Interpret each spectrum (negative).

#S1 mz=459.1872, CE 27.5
57.034 5 C3H5O-
59.014 100 C2H3O2-
71.014 21 C3H3O2-
73.029 29 C3H5O2-
83.014 10 C4H3O2-
85.029 35 C4H5O2-
89.024 6 C3H5O3-
101.024 26 C4H5O3-
111.009 5 C5H3O3-
113.024 10 C5H5O3-
119.035 2
119.050 3
121.029 5 C7H5O2-
129.019 6 C5H5O4-
143.035 2
147.030 2
161.046 7 C6H9O5-
163.040 4
191.020 4
193.123 16 C12H17O2-
399.239 5
415.196 7
Annotation: Likely formula C21H32O11 ([M-H]-, ion C21H31O11-). Estimated probability 0.97.

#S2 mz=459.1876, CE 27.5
59.014 100 C2H3O2-
71.014 45 C3H3O2-
73.030 64 C3H5O2-
83.014 20 C4H3O2-
85.030 18 C4H5O2-
89.024 14 C3H5O3-
101.024 56 C4H5O3-
113.025 14 C5H5O3-
119.035 4 C4H7O4-
129.019 5 C5H5O4-
131.035 4 C5H7O4-
143.035 5 C6H7O4-
149.046 5 C5H9O5-
161.046 13 C6H9O5-
191.019 3
193.123 9 C12H17O2-
209.066 4 C7H13O7-
355.175 3
373.187 11 C18H29O8- (loss of C3H2O3)
415.197 47 C20H31O9- (loss of CO2)
416.200 4
459.181 10
Annotation: Likely formula C21H32O11 ([M-H]-, ion C21H31O11-). Estimated probability 0.98.

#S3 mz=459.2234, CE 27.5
57.034 6 C3H5O-
59.014 100 C2H3O2-
71.014 25 C3H3O2-
73.030 12 C3H5O2-
85.030 40 C4H5O2-
89.024 21 C3H5O3-
101.024 17 C4H5O3-
113.024 7 C5H5O3-
117.035 5 C8H5O-
119.035 7 C4H7O4-
125.025 5 C6H5O3-
129.019 7 C5H5O4-
147.030 6 C5H7O5-
191.019 14 C6H7O7-
223.133 8
267.123 8
283.061 14
311.056 32
313.034 6
341.066 6
413.086 11
459.227 6 C22H35O10- precursor
Annotation: The ion is C22H35O10-. Estimated probability 0.96.

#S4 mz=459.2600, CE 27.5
57.034 3
59.014 100 C2H3O2-
71.014 16 C3H3O2-
73.029 6 C3H5O2-
83.014 3
85.030 26 C4H5O2-
89.024 8 C3H5O3-
101.024 10 C4H5O3-
113.025 8 C5H5O3-
119.035 3
129.019 2
147.030 3
161.045 5 C6H9O5-
191.020 10 C6H7O7-
399.240 4
417.249 12 C21H37O8- (loss of C2H2O)
Annotation: Likely formula C23H40O9 ([M-H]-, ion C23H39O9-). Estimated probability 0.73.

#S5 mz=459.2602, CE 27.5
59.014 100 C2H3O2-
71.014 14 C3H3O2-
73.030 3
85.030 6 C4H5O2-
89.024 6 C3H5O3-
101.025 10 C4H5O3-
113.025 7 C5H5O3-
119.035 2
161.046 5 C6H9O5-
399.239 6 C21H35O7- (loss of C2H4O2)
417.250 8 C21H37O8- (loss of C2H2O)
Annotation: Likely formula C23H40O9 ([M-H]-, ion C23H39O9-). Estimated probability 0.74.

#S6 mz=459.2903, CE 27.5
107.050 29 C7H7O-
163.113 100 C11H15O-
164.116 4
283.170 26 C19H23O2- (loss of C12H16O)
295.170 16 C20H23O2- (loss of C11H16O)
459.290 74 C31H39O3- precursor
Annotation: Likely formula C31H40O3 ([M-H]-, ion C31H39O3-). Class: Benzene and substituted derivatives. Estimated probability 1.00.
Candidates for C31H40O3 [M-H]-, with the chance of each: Cc1cc(Cc2cc(C)cc(C(C)(C)C)c2O)c(O)c(Cc2cc(C)cc(C(C)(C)C)c2O)c1: 0.48; CCCCc1cc(C)cc(Cc2cc(C)cc(Cc3cc(C)cc(CCCC)c3O)c2O)c1O: 0.05; other: 0.47

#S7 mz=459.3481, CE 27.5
59.014 5 C2H3O2-
61.988 2
116.929 5
135.082 4 C9H11O-
163.076 100 C10H11O2-
164.080 4
444.324 2
459.348 47 C29H47O4- precursor
Annotation: Likely formula C29H48O4 ([M-H]-, ion C29H47O4-). Class: Prenol lipids. Estimated probability 0.96.
Candidates for C29H48O4 [M-H]-, with the chance of each: 13'-carboxy-alpha-tocopherol, Cc1c(C)c2c(c(C)c1O)CCC(C)(CCCC(C)CCCC(C)CCCC(C)C(=O)O)O2: 0.51; Cc1c(C)c2c(c(C)c1O)CCC(C)(CCCC(C)CCCC(CCCC(C)C)C(=O)O)O2 (in silico): 0.03; other: 0.46

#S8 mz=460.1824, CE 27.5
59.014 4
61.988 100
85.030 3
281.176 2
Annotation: Tentative composition C20H30NO11-. Estimated probability 0.58.

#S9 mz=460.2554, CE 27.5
57.034 8 C3H5O-
59.014 100 C2H3O2-
71.014 81 C3H3O2-
72.993 5 C2HO3-
73.030 18 C3H5O2-
83.014 9 C4H3O2-
85.030 36 C4H5O2-
87.009 5 C3H3O3-
89.024 67 C3H5O3-
95.014 7 C5H3O2-
99.009 5 C4H3O3-
101.024 58 C4H5O3-
113.025 30 C5H5O3-
114.056 9
119.035 37 C4H7O4-
143.035 7 C6H7O4-
161.046 13 C6H9O5-
179.056 13
191.019 5
224.166 24
298.202 29 C16H28NO4- (loss of C6H10O5)
460.255 76 C22H38NO9- precursor
Annotation: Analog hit: a known compound | CC(O)C=CC1C(C)C(OC2OC(CO)C(O)C(O)C2O)C(O)CC1(C)C | [M-H]- | delta +71.0371 | +C3H5NO. 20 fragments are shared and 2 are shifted. Ion C22H38NO9-, neutral C22H39NO9. The formula is firmer than the structure.

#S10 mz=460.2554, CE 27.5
55.019 5 C3H3O-
57.034 9 C3H5O-
59.014 80 C2H3O2-
71.014 71 C3H3O2-
73.029 22 C3H5O2-
83.014 9 C4H3O2-
85.030 34 C4H5O2-
87.009 9 C3H3O3-
89.024 54 C3H5O3-
95.014 6 C5H3O2-
99.009 6 C4H3O3-
101.024 55 C4H5O3-
113.024 31 C5H5O3-
114.056 11
119.035 25 C4H7O4-
143.035 6 C6H7O4-
161.045 19 C6H9O5-
179.056 7
224.165 27
280.192 11 C16H26NO3- (loss of C6H12O6)
298.202 28 C16H28NO4- (loss of C6H10O5)
460.255 100 C22H38NO9- precursor
Annotation: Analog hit: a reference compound | CC(O)C=CC1C(C)C(OC2OC(CO)C(O)C(O)C2O)C(O)CC1(C)C | [M-H]- | delta +71.0371 | +C3H5NO. (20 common, 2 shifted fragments) Formula C22H39NO9, [M-H]-. The formula is firmer than the structure.

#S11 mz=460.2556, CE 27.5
57.035 5 C3H5O-
58.006 5
59.014 100 C2H3O2-
71.014 67 C3H3O2-
72.993 5 C2HO3-
73.029 4
83.014 4
85.030 16 C4H5O2-
87.009 3
89.024 83 C3H5O3-
95.014 4 C5H3O2-
101.024 47 C4H5O3-
113.025 29 C5H5O3-
119.035 43 C4H7O4-
131.035 5 C5H7O4-
143.035 7 C6H7O4-
149.046 5 C5H9O5-
161.046 8 C6H9O5-
170.119 11 C9H16NO2-
179.056 16 C6H11O6-
298.203 5 C16H28NO4- (loss of C6H10O5)
460.255 46 C22H38NO9- precursor
Annotation: Likely formula C22H39NO9 ([M-H]-, ion C22H38NO9-). Estimated probability 0.98.

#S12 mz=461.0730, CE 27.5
187.040 11 C11H7O3-
211.004 2
211.040 6 C13H7O3-
231.030 2
255.030 11
299.020 100
300.023 6
341.030 3
461.073 24 C21H17O12- precursor
Annotation: Likely formula C21H18O12 ([M-H]-, ion C21H17O12-). Class: Isoflavonoids. Estimated probability 1.00.
Candidates for C21H18O12 [M-H]-, with the chance of each: O=c1oc2cc(OC3OC(CO)C(O)C(O)C3O)cc(O)c2c2oc3cc(O)c(O)cc3c12: 0.24; other: 0.76

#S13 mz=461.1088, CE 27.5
59.014 8 C2H3O2-
71.014 7 C3H3O2-
85.029 4 C4H5O2-
101.024 3
109.029 43 C6H5O2-
113.024 3
119.050 93 C8H7O-
120.054 3
135.045 5 C8H7O2-
139.077 4 C8H11O2-
151.076 9 C9H11O2-
152.084 4
153.019 76 C7H5O4-
163.040 33 C9H7O3-
179.035 6 C9H7O4-
204.115 5
219.139 8
263.129 27
281.045 4
297.062 48 C13H13O8- (loss of C9H8O3)
417.118 5
461.109 100 C22H21O11- precursor
Annotation: The ion is C22H21O11-. Estimated probability 1.00.

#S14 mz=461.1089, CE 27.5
59.014 57 C2H3O2-
71.014 6 C3H3O2-
75.009 30 C2H3O3-
85.030 3
89.024 7 C3H5O3-
93.035 3
101.024 4 C4H5O3-
107.050 6 C7H7O-
109.029 5 C6H5O2-
119.035 3
123.045 7 C7H7O2-
135.045 15 C8H7O2-
137.024 23 C7H5O3-
149.024 4 C8H5O3-
151.040 29 C8H7O3-
179.035 100 C9H7O4-
180.038 4
209.045 7 C10H9O5-
299.077 36 C13H15O8- (loss of C9H6O3)
341.066 9
381.054 4
461.109 8 C22H21O11- precursor
Annotation: Likely formula C22H22O11 ([M-H]-, ion C22H21O11-). Estimated probability 0.96.

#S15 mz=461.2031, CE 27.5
59.014 100 C2H3O2-
61.988 8
71.014 5 C3H3O2-
85.029 7 C4H5O2-
89.024 2
101.024 4
151.041 2
161.045 4
297.040 2
298.048 11
341.067 12
401.181 6 C19H29O9- (loss of C2H4O2)
461.202 2 C21H33O11- precursor
Annotation: The ion is C21H33O11-. Estimated probability 0.99.

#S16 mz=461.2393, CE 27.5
59.014 63 C2H3O2-
61.988 3
71.014 19 C3H3O2-
73.030 6 C3H5O2-
83.014 4 C4H3O2-
85.030 14 C4H5O2-
89.024 9 C3H5O3-
101.024 18 C4H5O3-
113.025 9 C5H5O3-
119.035 4 C4H7O4-
135.045 8 C8H7O2-
145.030 5 C9H5O2-
155.108 3 C9H15O2-
161.025 7 C9H5O3-
179.035 6 C9H7O4-
225.114 4 C12H17O4-
299.021 3
341.068 4
345.155 7 C16H25O8- (loss of C6H12O2)
401.217 3
443.228 4
461.242 100 C22H37O10- precursor
Annotation: Likely formula C22H38O10 ([M-H]-, ion C22H37O10-). Estimated probability 0.90.

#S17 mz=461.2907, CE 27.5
125.061 3
151.040 6 C8H7O3-
217.086 3
221.082 5 C12H13O4-
235.097 91 C13H15O4-
236.103 9
333.171 6 C19H25O5- (loss of C8H16O)
392.221 4
461.291 100 C27H41O6- precursor
Annotation: Likely formula C27H42O6 ([M-H]-, ion C27H41O6-). Estimated probability 1.00.
Candidates for C27H42O6 [M-H]-, with the chance of each: CCC(C)C(=O)C1=C(O)C(CC2C(C(C)(C)O)CCC2(C)O)=C(O)C(C)(CC=C(C)C)C1=O (in silico): 0.12; CC(C)=CCC1(C)C(=O)C(C(=O)CC(C)C)=C(O)C(CC2C(C(C)(C)O)CCC2(C)O)=C1O (in silico): 0.03; CCC(C)C(=O)C1=C(O)C(C)=C2OC(C(C)(O)CCCC(C)(C)O)CC2(CC=C(C)C)C1=O (in silico): 0.03; other: 0.82

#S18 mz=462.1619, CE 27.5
59.014 25 C2H3O2-
61.988 100
71.014 3
101.024 2
313.166 3
445.222 2
Annotation: The ion is best explained as C19H28NO12-.

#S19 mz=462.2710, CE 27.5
57.035 10 C3H5O-
59.014 18 C2H3O2-
71.014 25 C3H3O2-
73.029 8 C3H5O2-
83.014 6 C4H3O2-
85.030 17 C4H5O2-
89.024 8 C3H5O3-
99.009 3 C4H3O3-
101.024 21 C4H5O3-
111.009 4 C5H3O3-
113.025 11 C5H5O3-
114.056 4 C5H8NO2-
119.035 3 C4H7O4-
129.019 3 C5H5O4-
154.088 5 C8H12NO2-
161.045 7 C6H9O5-
170.119 24 C9H16NO2-
291.145 6 C13H23O7- (loss of C9H17NO2)
300.218 9 C16H30NO4- (loss of C6H10O5)
373.187 2 C18H29O8- (loss of C4H11NO)
444.260 9 C22H38NO8- (loss of H2O)
462.271 100 C22H40NO9- precursor
Annotation: The ion is C22H40NO9-. Estimated probability 0.98.

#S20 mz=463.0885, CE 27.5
57.035 26 C3H5O-
59.014 50 C2H3O2-
71.014 43 C3H3O2-
73.030 13 C3H5O2-
83.014 12 C4H3O2-
85.030 100 C4H5O2-
89.024 20 C3H5O3-
101.025 32 C4H5O3-
111.009 13 C5H3O3-
113.025 19 C5H5O3-
121.030 21 C7H5O2-
123.045 11 C7H7O2-
129.019 44 C5H5O4-
161.046 10 C6H9O5-
167.035 22 C8H7O4-
170.119 18
173.009 12 C6H5O6-
183.103 25
251.056 9 C12H11O6-
297.119 12
300.219 11
301.036 14 C15H9O7- (loss of C6H10O5)
Annotation: Likely formula C21H20O12 ([M-H]-, ion C21H19O12-). Estimated probability 0.84.

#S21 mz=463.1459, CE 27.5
59.014 10 C2H3O2-
71.014 13 C3H3O2-
78.959 2
85.029 6 C4H5O2-
89.024 5 C3H5O3-
96.960 4
96.970 5
101.024 9 C4H5O3-
113.024 6 C5H5O3-
120.996 4
124.017 37 C6H4O3-•
139.040 100 C7H7O3-
140.044 3
143.034 2
161.045 7 C6H9O5-
221.067 3
301.093 8 C13H17O8- (loss of C6H10O5)
463.145 36 C19H27O13- precursor
Annotation: Likely formula C19H28O13 ([M-H]-, ion C19H27O13-). Class: Organooxygen compounds. Estimated probability 0.96.

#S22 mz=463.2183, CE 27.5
59.014 28 C2H3O2-
71.014 60 C3H3O2-
73.029 22 C3H5O2-
83.014 7 C4H3O2-
85.029 28 C4H5O2-
89.024 16 C3H5O3-
95.014 5 C5H3O2-
99.009 8 C4H3O3-
101.024 34 C4H5O3-
113.024 24 C5H5O3-
161.045 28 C6H9O5-
191.056 8 C7H11O6-
209.118 75 C12H17O3-
227.129 13 C12H19O4-
253.093 9 C9H17O8-
255.030 6
271.025 15
300.027 21
301.036 9
317.029 5
331.176 31 C16H27O7- (loss of C5H8O4)
463.218 100 C21H35O11- precursor
Annotation: Likely formula C21H36O11 ([M-H]-, ion C21H35O11-). Estimated probability 0.98.

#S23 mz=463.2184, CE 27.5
59.014 25 C2H3O2-
71.014 57 C3H3O2-
73.029 21 C3H5O2-
83.014 8 C4H3O2-
85.029 26 C4H5O2-
89.024 16 C3H5O3-
95.014 4 C5H3O2-
99.009 9 C4H3O3-
101.024 36 C4H5O3-
113.024 20 C5H5O3-
161.046 27 C6H9O5-
191.056 5 C7H11O6-
209.118 78
210.121 4
227.129 14
253.092 12
255.030 7
271.025 16
300.027 25
301.034 12
331.176 27 C16H27O7- (loss of C5H8O4)
463.218 100 C21H35O11- precursor
Annotation: Level 3: related to the [M-H]- ion of 1-Octen-3-yl primeveroside, C=CC(CCCCC)OC1OC(COC2OCC(O)C(O)C2O)C(O)C(O)C1O, with +C2H2O (+42.0106 Da). (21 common, 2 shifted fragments) That gives C21H36O11 ([M-H]-). The formula is firmer than the structure.

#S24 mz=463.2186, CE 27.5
59.014 100 C2H3O2-
61.988 3
71.014 20 C3H3O2-
85.029 4 C4H5O2-
89.024 28 C3H5O3-
93.035 3
99.009 2
101.024 12 C4H5O3-
113.024 10 C5H5O3-
119.035 11 C4H7O4-
138.056 18
139.060 8
140.072 3
143.035 3
161.046 5 C6H9O5-
165.092 3
179.056 11 C6H11O6-
191.056 9 C7H11O6-
300.108 2
301.112 5
403.198 4
463.222 2 C21H35O11- precursor
Annotation: The ion is C21H35O11-. Class: Prenol lipids. Estimated probability 0.99.

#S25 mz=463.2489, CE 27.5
61.988 1
145.029 11 C9H5O2-
150.032 3
151.003 2
177.019 8 C9H5O4-
178.027 4
191.034 3
227.071 6
228.078 2
241.050 2
242.059 3
255.028 2
255.066 65 C15H11O4-
256.073 18
267.066 6
269.082 8 C16H13O4- (loss of C13H22O)
271.024 4
300.027 9
301.035 5
393.169 3
394.177 3
463.249 100 C29H35O5- precursor
Annotation: Likely formula C29H36O5 ([M-H]-, ion C29H35O5-). Estimated probability 0.98.

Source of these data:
Study organism: Zanthoxylum armatum
Mass spectrometer: Q Exactive
Data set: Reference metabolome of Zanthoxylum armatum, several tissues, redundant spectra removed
